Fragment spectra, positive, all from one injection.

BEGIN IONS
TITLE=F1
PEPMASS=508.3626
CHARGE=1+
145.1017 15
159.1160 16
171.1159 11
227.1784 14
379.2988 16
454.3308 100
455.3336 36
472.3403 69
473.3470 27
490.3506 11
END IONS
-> Level 3: related to the [M+H]+ ion of trihydroxycholestanoic acid, CC(CCCC(C)C1CCC2C3C(O)CC4CC(O)CCC4(C)C3CC(O)C12C)C(=O)O, with +C2H3NO (+57.0215 Da). That gives C29H49NO6 ([M+H]+). The scaffold is a hypothesis. Observed at 328 s.
Annotated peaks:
m/z 145.1017 C11H13+
m/z 159.1160 C12H15+
m/z 171.1159 C13H15+
m/z 379.2988 C27H39O+ (loss of C2H11NO5)
m/z 454.3308 C29H44NO3+ (loss of 3 H2O)
m/z 472.3403 C29H46NO4+ (loss of 2 H2O)
m/z 473.3470 C29H47NO4+•

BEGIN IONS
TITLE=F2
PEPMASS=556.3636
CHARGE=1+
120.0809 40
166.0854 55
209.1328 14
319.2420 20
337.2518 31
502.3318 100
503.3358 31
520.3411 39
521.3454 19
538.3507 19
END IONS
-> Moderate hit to Phe-CA, C1(C(C)CCC(=O)NC(Cc2ccccc2)C(=O)O)CCC2C3C(O)CC4CC(O)CCC4(C)C3CC(O)C12C; C33H49NO6 as [M+H]+. The formula is firmer than the structure. Observed at 329 s.
Annotated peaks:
m/z 120.0809 C8H10N+
m/z 166.0854 C9H12NO2+
m/z 209.1328 C16H17+
m/z 319.2420 C24H31+
m/z 337.2518 C24H33O+
m/z 502.3318 C33H44NO3+ (loss of 3 H2O)
m/z 520.3411 C33H46NO4+ (loss of 2 H2O)

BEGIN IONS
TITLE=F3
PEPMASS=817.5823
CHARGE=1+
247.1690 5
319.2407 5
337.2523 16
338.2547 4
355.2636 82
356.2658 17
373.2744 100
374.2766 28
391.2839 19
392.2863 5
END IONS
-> The ion is C48H81O10+. Observed at 267 s.
Annotated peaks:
m/z 247.1690 C16H23O2+
m/z 319.2407 C24H31+
m/z 337.2523 C24H33O+
m/z 355.2636 C24H35O2+
m/z 373.2744 C24H37O3+
m/z 391.2839 C24H39O4+
Possible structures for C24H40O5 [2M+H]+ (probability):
cholic acid, CC(CCC(=O)O)C1CCC2C3C(O)CC4CC(O)CCC4(C)C3CC(O)C12C 30%
other 70%

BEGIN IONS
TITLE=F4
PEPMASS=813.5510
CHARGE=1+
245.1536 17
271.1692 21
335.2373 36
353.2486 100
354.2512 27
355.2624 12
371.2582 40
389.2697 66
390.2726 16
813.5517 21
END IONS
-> The ion is C48H77O10+. Observed at 295 s.
Annotated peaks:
m/z 245.1536 C16H21O2+
m/z 271.1692 C18H23O2+
m/z 335.2373 C24H31O+
m/z 353.2486 C24H33O2+
m/z 355.2624 C24H35O2+
m/z 371.2582 C24H35O3+
m/z 389.2697 C24H37O4+
m/z 813.5517 C48H77O10+ precursor

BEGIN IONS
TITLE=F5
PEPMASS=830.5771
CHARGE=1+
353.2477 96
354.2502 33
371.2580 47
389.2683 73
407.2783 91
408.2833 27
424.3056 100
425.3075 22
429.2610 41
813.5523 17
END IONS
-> The ion is C48H80NO10+. Another ion of the same compound would help confirm this. Observed at 297 s.
Annotated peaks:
m/z 353.2477 C24H33O2+
m/z 371.2580 C24H35O3+
m/z 389.2683 C24H37O4+
m/z 407.2783 C24H39O5+
m/z 424.3056 C24H42NO5+
m/z 429.2610 C26H37O5+
m/z 813.5523 C48H77O10+ (loss of NH3)

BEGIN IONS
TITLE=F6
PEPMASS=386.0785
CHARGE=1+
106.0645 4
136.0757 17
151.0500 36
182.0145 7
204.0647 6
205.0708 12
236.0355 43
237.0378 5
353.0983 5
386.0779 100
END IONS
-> C16H15F3N3O3S+; most likely C16H14F3N3O3S as [M+H]+. No structure assigned. Class: Benzimidazoles. Observed at 222 s.
Annotated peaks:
m/z 106.0645 C7H8N+
m/z 136.0757 C8H10NO+
m/z 151.0500 C7H7N2O2+
m/z 236.0355 C9H9F3NOS+ (loss of C7H6N2O2)
m/z 353.0983 C16H14F3N3O3+•
m/z 386.0779 C16H15F3N3O3S+ precursor
Possible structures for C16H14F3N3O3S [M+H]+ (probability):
Cc1c(OCC(F)(F)F)ccnc1CS(=O)c1nc2ccc(O)cc2[nH]1 15%
Cc1c(OCC(F)(F)F)ccnc1CSc1nc2c(O)cc(O)cc2[nH]1 (in silico) 8%
other 77%

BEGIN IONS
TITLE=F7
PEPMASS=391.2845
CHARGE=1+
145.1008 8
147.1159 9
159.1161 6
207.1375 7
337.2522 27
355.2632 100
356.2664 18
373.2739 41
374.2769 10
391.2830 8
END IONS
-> The ion is C24H39O4+. Observed at 267 s.
Annotated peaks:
m/z 145.1008 C11H13+
m/z 147.1159 C11H15+
m/z 159.1161 C12H15+
m/z 207.1375 C13H19O2+ (loss of C11H20O2)
m/z 337.2522 C24H33O+ (loss of 3 H2O)
m/z 355.2632 C24H35O2+ (loss of 2 H2O)
m/z 373.2739 C24H37O3+ (loss of H2O)
m/z 391.2830 C24H39O4+ precursor

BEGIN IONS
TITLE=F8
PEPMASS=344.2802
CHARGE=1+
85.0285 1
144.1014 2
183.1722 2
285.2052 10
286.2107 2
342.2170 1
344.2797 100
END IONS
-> The ion is C19H38NO4+. Observed at 332 s.
Annotated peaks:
m/z 85.0285 C4H5O2+
m/z 144.1014 C7H14NO2+
m/z 285.2052 C16H29O4+ (loss of C3H9N)
m/z 344.2797 C19H38NO4+ precursor

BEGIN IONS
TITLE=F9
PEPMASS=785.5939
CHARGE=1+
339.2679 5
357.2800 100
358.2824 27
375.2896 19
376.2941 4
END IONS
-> The ion is C48H81O8+. Observed at 321 s.
Annotated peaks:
m/z 339.2679 C24H35O+
m/z 357.2800 C24H37O2+
m/z 375.2896 C24H39O3+

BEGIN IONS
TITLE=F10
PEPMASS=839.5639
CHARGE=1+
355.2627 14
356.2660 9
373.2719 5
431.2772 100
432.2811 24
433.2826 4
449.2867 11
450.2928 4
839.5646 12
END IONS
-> The ion is C48H80NaO10+. Observed at 280 s.

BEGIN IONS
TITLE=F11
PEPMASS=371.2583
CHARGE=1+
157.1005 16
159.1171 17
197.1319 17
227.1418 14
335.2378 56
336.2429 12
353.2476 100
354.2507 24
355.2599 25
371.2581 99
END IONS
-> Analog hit: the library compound | CC(CCC(=O)O)C1CCC2C3CC(=O)C4CC(O)CCC4(C)C3CCC12C | [M+H-H2O]+ | delta -2.0157 | -H2. That gives C24H35O3+. The scaffold is a hypothesis. May be an in-source fragment of F5. Observed at 295 s.
Annotated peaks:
m/z 157.1005 C12H13+
m/z 159.1171 C12H15+
m/z 197.1319 C15H17+ (loss of C9H18O3)
m/z 227.1418 C16H19O+ (loss of C8H16O2)
m/z 335.2378 C24H31O+ (loss of 2 H2O)
m/z 353.2476 C24H33O2+ (loss of H2O)
m/z 371.2581 C24H35O3+ precursor

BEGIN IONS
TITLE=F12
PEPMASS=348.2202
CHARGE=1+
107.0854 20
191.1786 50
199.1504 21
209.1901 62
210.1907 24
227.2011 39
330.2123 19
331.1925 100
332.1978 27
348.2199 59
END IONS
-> The ion is C17H34NO4S+. Observed at 322 s.
Annotated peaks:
m/z 107.0854 C8H11+
m/z 191.1786 C14H23+ (loss of C3H11NO4S)
m/z 199.1504 C12H23S+ (loss of C5H11NO4)
m/z 209.1901 C14H25O+ (loss of C3H9NO3S)
m/z 227.2011 C14H27O2+ (loss of C3H7NO2S)
m/z 331.1925 C17H31O4S+ (loss of NH3)
m/z 348.2199 C17H34NO4S+ precursor

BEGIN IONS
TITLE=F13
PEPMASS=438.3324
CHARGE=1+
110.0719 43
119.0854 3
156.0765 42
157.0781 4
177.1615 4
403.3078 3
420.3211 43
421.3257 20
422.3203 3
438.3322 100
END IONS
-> C24H44N3O4+; most likely C24H43N3O4 as [M+H]+. No structure assigned. Observed at 324 s.
Annotated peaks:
m/z 110.0719 C5H8N3+
m/z 119.0854 C9H11+
m/z 156.0765 C6H10N3O2+
m/z 420.3211 C24H42N3O3+ (loss of H2O)
m/z 438.3322 C24H44N3O4+ precursor

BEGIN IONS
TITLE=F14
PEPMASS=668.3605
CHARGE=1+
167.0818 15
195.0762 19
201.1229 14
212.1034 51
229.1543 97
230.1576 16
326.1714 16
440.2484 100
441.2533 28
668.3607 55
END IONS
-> C30H50N7O10+; most likely C30H49N7O10 as [M+H]+. No structure assigned. Class: Peptidomimetics. Observed at 219 s.
Annotated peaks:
m/z 167.0818 C8H11N2O2+
m/z 195.0762 C9H11N2O3+
m/z 201.1229 C9H17N2O3+
m/z 212.1034 C9H14N3O3+
m/z 229.1543 C11H21N2O3+
m/z 668.3607 C30H50N7O10+ precursor

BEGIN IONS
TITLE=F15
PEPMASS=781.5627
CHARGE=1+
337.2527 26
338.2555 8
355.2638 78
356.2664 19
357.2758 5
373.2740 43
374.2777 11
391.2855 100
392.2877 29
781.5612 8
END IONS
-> The ion is C48H77O8+. Observed at 333 s.
Annotated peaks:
m/z 337.2527 C24H33O+
m/z 355.2638 C24H35O2+
m/z 373.2740 C24H37O3+
m/z 391.2855 C24H39O4+
m/z 781.5612 C48H77O8+ precursor

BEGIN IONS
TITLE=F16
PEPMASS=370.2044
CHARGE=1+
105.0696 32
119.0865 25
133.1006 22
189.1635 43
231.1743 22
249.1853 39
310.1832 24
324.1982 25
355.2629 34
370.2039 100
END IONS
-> The ion is C19H32NO4S+. Observed at 309 s.
Annotated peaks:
m/z 105.0696 C8H9+
m/z 133.1006 C10H13+
m/z 189.1635 C14H21+ (loss of C5H11NO4S)
m/z 231.1743 C16H23O+ (loss of C3H9NO3S)
m/z 249.1853 C16H25O2+ (loss of C3H7NO2S)
m/z 310.1832 C17H28NO2S+ (loss of C2H4O2)
m/z 324.1982 C18H30NO2S+ (loss of CH2O2)
m/z 370.2039 C19H32NO4S+ precursor

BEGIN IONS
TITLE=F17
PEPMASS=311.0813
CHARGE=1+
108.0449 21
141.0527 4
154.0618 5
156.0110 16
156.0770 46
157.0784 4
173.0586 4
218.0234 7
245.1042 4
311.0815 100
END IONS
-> The ion is C12H15N4O4S+. Observed at 256 s.
Annotated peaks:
m/z 108.0449 C6H6NO+
m/z 154.0618 C6H8N3O2+ (loss of C6H7NO2S)
m/z 156.0110 C6H6NO2S+ (loss of C6H9N3O2)
m/z 156.0770 C6H10N3O2+ (loss of C6H5NO2S)
m/z 218.0234 C6H8N3O4S+ (loss of C6H7N)
m/z 245.1042 C12H13N4O2+ (loss of H2O2S)
m/z 311.0815 C12H15N4O4S+ precursor

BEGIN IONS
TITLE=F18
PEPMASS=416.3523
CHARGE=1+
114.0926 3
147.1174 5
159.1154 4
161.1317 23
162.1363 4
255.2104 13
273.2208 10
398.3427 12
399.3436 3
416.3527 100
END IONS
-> [M+H]+ of C27H45NO2. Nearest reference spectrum Tomatidine, C1CC(C)CNC12OC1CC3C4CCC5CC(O)CCC5(C)C4CCC3(C)C1C2C; the fit is partial, so an isomer is as likely. Observed at 304 s.
Annotated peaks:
m/z 147.1174 C11H15+
m/z 161.1317 C12H17+
m/z 255.2104 C19H27+ (loss of C8H19NO2)
m/z 273.2208 C19H29O+ (loss of C8H17NO)
m/z 398.3427 C27H44NO+ (loss of H2O)
m/z 416.3527 C27H46NO2+ precursor

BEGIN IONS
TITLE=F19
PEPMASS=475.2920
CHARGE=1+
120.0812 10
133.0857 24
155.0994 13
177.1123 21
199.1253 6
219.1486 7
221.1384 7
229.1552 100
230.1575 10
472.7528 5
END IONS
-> C25H39N4O5+; most likely C25H38N4O5 as [M+H]+. No structure assigned. Observed at 241 s.
Annotated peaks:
m/z 120.0812 C8H10N+
m/z 219.1486 C13H19N2O+
m/z 229.1552 C11H21N2O3+
Possible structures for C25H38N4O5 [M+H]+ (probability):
CCC(C)C(NC(=O)C1CCCN1C(=O)C(Cc1ccccc1)NC(=O)C(N)C(C)C)C(=O)O (in silico) 8%
CC(C)CC(NC(=O)C1CCCN1C(=O)C(Cc1ccccc1)NC(=O)C(N)C(C)C)C(=O)O (in silico) 4%
other 88%

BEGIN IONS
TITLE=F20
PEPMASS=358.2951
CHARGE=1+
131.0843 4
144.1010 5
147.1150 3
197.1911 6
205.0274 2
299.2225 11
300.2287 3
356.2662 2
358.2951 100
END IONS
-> The ion is C20H40NO4+. Observed at 345 s.
Annotated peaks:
m/z 144.1010 C7H14NO2+
m/z 197.1911 C13H25O+ (loss of C7H15NO3)
m/z 299.2225 C17H31O4+ (loss of C3H9N)
m/z 358.2951 C20H40NO4+ precursor

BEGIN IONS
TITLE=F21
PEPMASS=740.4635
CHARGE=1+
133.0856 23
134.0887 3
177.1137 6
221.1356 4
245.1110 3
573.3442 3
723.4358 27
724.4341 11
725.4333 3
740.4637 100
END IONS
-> The ion is C32H70NO17+. Class: Organooxygen compounds. Observed at 231 s.
Annotated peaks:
m/z 133.0856 C6H13O3+
m/z 177.1137 C11H15NO+•
m/z 723.4358 C32H67O17+ (loss of NH3)
m/z 724.4341 C31H66NO17+ (loss of CH4)
m/z 740.4637 C32H70NO17+ precursor

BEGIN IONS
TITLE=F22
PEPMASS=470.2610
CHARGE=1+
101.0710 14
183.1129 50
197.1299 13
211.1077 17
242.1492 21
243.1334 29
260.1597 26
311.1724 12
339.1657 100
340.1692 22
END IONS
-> C21H36N5O7+; most likely C21H35N5O7 as [M+H]+. No structure assigned. Class: Polypeptides. Observed at 222 s.
Annotated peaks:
m/z 101.0710 C4H9N2O+
m/z 183.1129 C9H15N2O2+
m/z 211.1077 C10H15N2O3+
m/z 242.1492 C11H20N3O3+
m/z 243.1334 C11H19N2O4+
m/z 260.1597 C11H22N3O4+
m/z 339.1657 C15H23N4O5+ (loss of C6H13NO2)
Possible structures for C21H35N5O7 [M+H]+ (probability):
CC(C)CC(NC(=O)C(CCC(N)=O)NC(=O)C(NC(=O)C1CCC(=O)N1)C(C)C)C(=O)O (in silico) 12%
CCC(C)C(NC(=O)C(CCC(N)=O)NC(=O)C(NC(=O)C1CCC(=O)N1)C(C)C)C(=O)O (in silico) 7%
other 81%

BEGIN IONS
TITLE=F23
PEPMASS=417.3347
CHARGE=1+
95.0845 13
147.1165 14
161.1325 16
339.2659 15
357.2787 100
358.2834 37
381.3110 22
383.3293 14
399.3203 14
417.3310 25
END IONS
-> The ion is C27H45O3+. Observed at 317 s.
Annotated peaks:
m/z 95.0845 C7H11+
m/z 147.1165 C11H15+
m/z 161.1325 C12H17+
m/z 339.2659 C24H35O+ (loss of C3H10O2)
m/z 357.2787 C24H37O2+ (loss of C3H8O)
Possible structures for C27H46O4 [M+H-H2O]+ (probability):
CC(C)OC1CC2CC(O)CCC2(C)C2CCC3(C)C(C(C)CCC(=O)O)CCC3C12 7%
CC(C)OC(=O)CCC(C)C1CCC2C3C(O)CC4CC(O)CCC4(C)C3CCC12C 5%
CC(C)OC1CCC2(C)C(C1)CC(O)C1C2CCC2(C)C(C(C)CCC(=O)O)CCC12 5%
other 83%

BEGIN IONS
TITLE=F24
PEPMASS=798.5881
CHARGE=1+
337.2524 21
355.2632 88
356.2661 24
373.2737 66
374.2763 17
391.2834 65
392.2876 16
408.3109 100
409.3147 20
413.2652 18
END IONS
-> The ion is C48H80NO8+. Another ion of the same compound would help confirm this. Observed at 334 s.
Annotated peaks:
m/z 337.2524 C24H33O+
m/z 355.2632 C24H35O2+
m/z 373.2737 C24H37O3+
m/z 391.2834 C24H39O4+
m/z 408.3109 C24H42NO4+

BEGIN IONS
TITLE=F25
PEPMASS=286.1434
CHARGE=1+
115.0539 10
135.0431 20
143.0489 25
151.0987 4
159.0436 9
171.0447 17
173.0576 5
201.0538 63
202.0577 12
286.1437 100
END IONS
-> Tentative: Piperine (C17H19NO3, [M+H]+), O=C(C=CC=Cc1ccc2c(c1)OCO2)N1CCCCC1, or a close isomer. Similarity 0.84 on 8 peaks. Observed at 332 s.
Annotated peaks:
m/z 115.0539 C9H7+ (loss of C8H13NO3)
m/z 135.0431 C8H7O2+ (loss of C9H13NO)
m/z 143.0489 C10H7O+ (loss of C7H13NO2)
m/z 159.0436 C10H7O2+ (loss of C7H13NO)
m/z 171.0447 C11H7O2+ (loss of C6H13NO)
m/z 201.0538 C12H9O3+ (loss of C5H11N)
m/z 286.1437 C17H20NO3+ precursor

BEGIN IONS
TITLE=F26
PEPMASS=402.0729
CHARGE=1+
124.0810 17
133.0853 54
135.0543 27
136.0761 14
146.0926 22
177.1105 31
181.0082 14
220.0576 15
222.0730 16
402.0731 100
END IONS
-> C16H15F3N3O4S+; most likely C16H14F3N3O4S as [M+H]+. No structure assigned. Observed at 251 s.
Annotated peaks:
m/z 135.0543 C7H7N2O+
m/z 146.0926 C5H12N3O2+
m/z 402.0731 C16H15F3N3O4S+ precursor
Possible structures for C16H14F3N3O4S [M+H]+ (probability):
Cc1c(OCC(F)(F)F)ccnc1CS(=O)(=O)c1nc2ccc(O)cc2[nH]1 50%
Cc1c(OCC(F)(F)F)cc[n+]([O-])c1CS(=O)(=O)c1nc2ccccc2[nH]1 9%
other 41%

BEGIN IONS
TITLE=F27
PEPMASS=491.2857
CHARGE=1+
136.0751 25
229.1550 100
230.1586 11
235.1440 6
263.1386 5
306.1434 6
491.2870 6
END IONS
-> C25H39N4O6+; most likely C25H38N4O6 as [M+H]+. No structure assigned. Observed at 217 s.
Annotated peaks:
m/z 136.0751 C8H10NO+
m/z 229.1550 C11H21N2O3+
m/z 235.1440 C13H19N2O2+
m/z 263.1386 C14H19N2O3+
m/z 306.1434 C15H20N3O4+ (loss of C10H19NO2)
m/z 491.2870 C25H39N4O6+ precursor
Possible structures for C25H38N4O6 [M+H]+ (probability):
tyrosyl-l-valyl-l-prolyl-l-leucine, CC(C)CC(NC(=O)C1CCCN1C(=O)C(NC(=O)C(N)Cc1ccc(O)cc1)C(C)C)C(=O)O 46%
CCC(C)C(NC(=O)C1CCCN1C(=O)C(NC(=O)C(N)Cc1ccc(O)cc1)C(C)C)C(=O)O (in silico) 9%
other 45%

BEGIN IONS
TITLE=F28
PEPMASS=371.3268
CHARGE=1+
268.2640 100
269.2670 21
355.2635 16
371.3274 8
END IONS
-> The ion is C21H43N2O3+. Observed at 343 s.
Annotated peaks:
m/z 268.2640 C17H34NO+ (loss of C4H9NO2)
m/z 371.3274 C21H43N2O3+ precursor

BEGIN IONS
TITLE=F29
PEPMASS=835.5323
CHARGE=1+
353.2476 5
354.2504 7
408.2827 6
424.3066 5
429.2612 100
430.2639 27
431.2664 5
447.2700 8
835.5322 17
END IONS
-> The ion is C48H76NaO10+. Observed at 297 s.
Annotated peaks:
m/z 353.2476 C24H33O2+
m/z 835.5322 C48H76NaO10+ precursor

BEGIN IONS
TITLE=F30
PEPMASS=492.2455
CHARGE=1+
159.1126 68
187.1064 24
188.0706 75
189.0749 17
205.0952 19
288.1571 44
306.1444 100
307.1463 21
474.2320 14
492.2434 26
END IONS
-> C23H34N5O7+; most likely C23H33N5O7 as [M+H]+. No structure assigned. Observed at 212 s.
Annotated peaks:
m/z 159.1126 C7H15N2O2+
m/z 188.0706 C11H10NO2+
m/z 306.1444 C15H20N3O4+ (loss of C8H14N2O3)
m/z 474.2320 C23H32N5O6+ (loss of H2O)
m/z 492.2434 C23H34N5O7+ precursor
Possible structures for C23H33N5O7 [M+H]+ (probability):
CC(C)C(NC(=O)C(N)CO)C(=O)NC(C(=O)NC(Cc1c[nH]c2ccccc12)C(=O)O)C(C)O (in silico) 18%
other 82%

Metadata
Organism or sample type: Homo sapiens
Acquired on: maXis
Study design: Fecal samples from people with cystic fibrosis were profiled by LC-MS for GNPS analysis.
Clinical group: cystic fibrosis
Material: feces
Study: CF Fecal study
Accession: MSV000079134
